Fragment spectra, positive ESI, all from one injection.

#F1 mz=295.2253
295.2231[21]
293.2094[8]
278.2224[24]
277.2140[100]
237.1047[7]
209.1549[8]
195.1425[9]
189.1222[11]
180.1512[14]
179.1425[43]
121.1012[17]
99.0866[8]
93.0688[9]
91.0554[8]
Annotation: Main product ions: 277.2140 C18H29O2+, 179.1425 C12H19O+, 121.1012 C9H13+, 93.0688 C7H9+. Ion formula C18H31O3+; adduct and structure open. Class: Fatty Acyls. Retention time: 6.1 min.

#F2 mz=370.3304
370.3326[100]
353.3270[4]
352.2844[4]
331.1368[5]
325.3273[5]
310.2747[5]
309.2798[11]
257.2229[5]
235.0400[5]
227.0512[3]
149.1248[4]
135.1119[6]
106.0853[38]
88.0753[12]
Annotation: Assigned ions: 106.0853 C4H12NO2+, 88.0753 C4H10NO+. Ion formula C22H44NO3+; adduct and structure open. Retention time: 6.8 min.

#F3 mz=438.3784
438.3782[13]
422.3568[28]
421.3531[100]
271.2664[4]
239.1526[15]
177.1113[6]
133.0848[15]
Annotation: C23H52NO6+; most likely C23H48O6 as [M+NH4]+. No structure assigned. Class: Organooxygen compounds. Retention time: 6.9 min.
Possible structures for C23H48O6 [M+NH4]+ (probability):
- 2-[2-[2-[2-(2-tridecoxyethoxy)ethoxy]ethoxy]ethoxy]ethanol, CCCCCCCCCCCCCOCCOCCOCCOCCOCCO 0.37
- CCCCCCCCCCC(C)COCCOCCOCCOCCOCCO (in silico) 0.03
- something else 0.60

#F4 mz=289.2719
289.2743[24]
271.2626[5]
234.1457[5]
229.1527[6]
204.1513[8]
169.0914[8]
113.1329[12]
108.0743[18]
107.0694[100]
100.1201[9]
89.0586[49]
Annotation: C17H37O3+; most likely C17H36O3 as [M+H]+. No structure assigned. Retention time: 7.0 min.
Possible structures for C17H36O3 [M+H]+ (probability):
- 2-(2-tridecoxyethoxy)ethanol, CCCCCCCCCCCCCOCCOCCO 0.39
- 2-[2-(11-methyldodecoxy)ethoxy]ethanol, CC(C)CCCCCCCCCCOCCOCCO 0.04
- something else 0.57

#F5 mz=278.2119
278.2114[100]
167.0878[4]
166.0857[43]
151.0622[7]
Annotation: [M+H]+ of C17H27NO2: 2-Ethylhexyl 4-(dimethylamino)benzoate, CCCCC(CC)COC(=O)c1ccc(N(C)C)cc1. Class: Benzene and substituted derivatives. Retention time: 7.1 min.
Possible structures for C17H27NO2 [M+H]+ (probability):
- 2-Ethylhexyl 4-(dimethylamino)benzoate, CCCCC(CC)COC(=O)c1ccc(N(C)C)cc1 0.96
- something else 0.04

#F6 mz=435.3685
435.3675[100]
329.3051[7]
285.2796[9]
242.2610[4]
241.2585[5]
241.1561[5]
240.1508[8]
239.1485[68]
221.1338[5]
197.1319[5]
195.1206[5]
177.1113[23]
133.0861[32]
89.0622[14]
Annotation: Fragment formulas: 329.3051 C20H41O3+, 285.2796 C18H37O2+, 239.1485 C10H23O6+. Ion formula C24H51O6+; adduct and structure open. Class: Organooxygen compounds. Retention time: 7.3 min.

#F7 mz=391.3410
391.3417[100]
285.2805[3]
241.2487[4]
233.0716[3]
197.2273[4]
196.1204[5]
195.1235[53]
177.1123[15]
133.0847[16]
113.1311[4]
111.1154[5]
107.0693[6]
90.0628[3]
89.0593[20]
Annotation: Assigned ions: 285.2805 C18H37O2+, 197.2273 C14H29+, 195.1235 C8H19O5+, 107.0693 C4H11O3+. C22H47O5+; most likely C22H46O5 as [M+H]+. No structure assigned. Class: Organooxygen compounds. Retention time: 7.3 min.
Possible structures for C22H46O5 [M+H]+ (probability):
- 2-[2-[2-(2-tetradecoxyethoxy)ethoxy]ethoxy]ethanol, CCCCCCCCCCCCCCOCCOCCOCCOCCO 0.48
- something else 0.52

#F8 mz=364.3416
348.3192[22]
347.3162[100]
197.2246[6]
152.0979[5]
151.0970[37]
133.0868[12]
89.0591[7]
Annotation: C20H46NO4+; most likely C20H42O4 as [M+NH4]+. No structure assigned. Class: Organooxygen compounds. Retention time: 7.3 min.
Possible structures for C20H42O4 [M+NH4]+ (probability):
- 2-[2-(2-tetradecoxyethoxy)ethoxy]ethanol, CCCCCCCCCCCCCCOCCOCCOCCO 0.47
- something else 0.53

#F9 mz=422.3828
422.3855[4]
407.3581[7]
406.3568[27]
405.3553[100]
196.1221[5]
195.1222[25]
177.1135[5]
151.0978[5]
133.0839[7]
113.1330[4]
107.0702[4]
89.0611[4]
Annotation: Fragments: 405.3553 C23H49O5+, 195.1222 C8H19O5+, 113.1330 C8H17+. C23H52NO5+; most likely C23H48O5 as [M+NH4]+. No structure assigned. Class: Organooxygen compounds. Retention time: 7.6 min.
Possible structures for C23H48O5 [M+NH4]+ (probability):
- 2-[2-[2-(2-pentadecoxyethoxy)ethoxy]ethoxy]ethanol, CCCCCCCCCCCCCCCOCCOCCOCCOCCO 0.46
- CC(C)CCCC(C)CCCC(C)CCOCCOCCOCCOCCO 0.03
- something else 0.51

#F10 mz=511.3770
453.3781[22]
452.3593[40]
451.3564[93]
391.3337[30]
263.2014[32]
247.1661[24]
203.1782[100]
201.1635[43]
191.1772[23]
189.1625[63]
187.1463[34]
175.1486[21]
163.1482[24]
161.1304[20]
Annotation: Assigned ions: 451.3564 C31H47O2+, 203.1782 C15H23+, 201.1635 C15H21+, 189.1625 C14H21+. Ion formula C33H51O4+; adduct and structure open. Class: Prenol lipids. Retention time: 7.9 min.

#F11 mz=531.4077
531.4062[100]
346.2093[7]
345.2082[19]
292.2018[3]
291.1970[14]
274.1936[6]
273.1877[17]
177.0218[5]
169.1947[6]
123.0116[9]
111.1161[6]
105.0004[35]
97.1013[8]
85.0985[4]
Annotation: Peaks explained: 345.2082 C18H33O4S+, 273.1877 C15H29O2S+, 105.0004 C3H5O2S+. C30H58O5S, [M+H]+: CCCCCCCCCCCCOC(=O)CCSCCC(=O)OCCCCCCC(O)CCCCC or an isomer (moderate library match). Chain, branch and double-bond positions are not determined. (Organic acids and derivatives / Carboxylic acids and derivatives). Retention time: 8.9 min.

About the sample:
Source: Homo sapiens
Acquired on: maXis
Preparation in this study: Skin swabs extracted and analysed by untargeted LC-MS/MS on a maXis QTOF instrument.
Material: skin swab
Clinical group: psoriasis
Project: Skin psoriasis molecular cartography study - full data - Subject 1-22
